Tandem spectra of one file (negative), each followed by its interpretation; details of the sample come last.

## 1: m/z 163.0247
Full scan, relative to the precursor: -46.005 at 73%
MAJOR: [99.008 [C4H3O3- loss of CH2O2 + H2O],145.014 [C5H5O5- loss of H2O]]
MODERATE: [56.012,60.977,72.993 [C2HO3- loss of C3H6O3],73.029 [C3H5O2- loss of C2H2O4],87.034,101.024 [C4H5O3- loss of CH2O3],132.997]
Annotation: Composition C5H7O6-; not identified further. Retention time: 6.0 min. Energy setting: 35.

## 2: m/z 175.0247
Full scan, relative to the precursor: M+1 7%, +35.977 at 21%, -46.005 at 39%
MAJOR: [69.034 [C4H5O-],87.045 [C4H7O2- loss of C2O4],157.014 [C6H5O5- loss of H2O]]
MODERATE: [59.013 [C2H3O2- acetate or sugar cross-ring ion],71.013 [C3H3O2-],113.024 [C5H5O3- loss of CH2O3],156.926]
MINOR: [150.854]
Annotation: Neutral formula C6H8O6 ([M-H]-); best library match Tricarballylic acid, SMILES O=C(O)CC(CC(=O)O)C(=O)O. Retention time: 6.1 min. Energy setting: 35.

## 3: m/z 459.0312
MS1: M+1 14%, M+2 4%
MAJOR: [96.969 [H2O4P-],229.012 [C5H10O8P-]]
MODERATE: [78.959 [O3P-],128.035,138.980 [C2H4O5P-],211.000 [C5H8O7P-]]
MINOR: [76.028,100.021,128.072,148.972,259.023,323.027]
Annotation: Composition C10H21O16P2-; not identified further. Retention time: 6.3 min. Energy setting: 35.

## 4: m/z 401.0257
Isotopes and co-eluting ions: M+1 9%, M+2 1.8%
MAJOR: [96.969 [H2O4P-]]
MODERATE: [59.014 [C2H3O2-],71.013 [C3H3O2-],73.029 [C3H5O2-],78.959 [O3P-],89.024 [C3H5O3-],101.024 [C4H5O3-],119.035 [C4H7O4-],138.979 [C2H4O5P-],161.045 [C6H9O5-],179.055 [C6H11O6-],221.066,229.011 [C5H10O8P-],341.108]
Annotation: Tentative composition C8H19O14P2-. Retention time: 6.3 min. Energy setting: 35.

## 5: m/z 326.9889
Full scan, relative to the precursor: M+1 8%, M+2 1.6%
MAJOR: [78.959 [O3P-],96.969 [H2O4P-]]
MODERATE: [138.980 [C2H4O5P-],154.975 [C2H4O6P-],211.001,229.012 [C5H10O8P- loss of H3PO4]]
Annotation: Composition C5H13O12P2-; not identified further. Retention time: 6.3 min. Energy setting: 35.

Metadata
Organism or sample type: Vibrio cholerae
Instrument: Thermo Fusion Orbitrap
Strain: N16961 background
Material: bacterial cells
Method: hilic neg
This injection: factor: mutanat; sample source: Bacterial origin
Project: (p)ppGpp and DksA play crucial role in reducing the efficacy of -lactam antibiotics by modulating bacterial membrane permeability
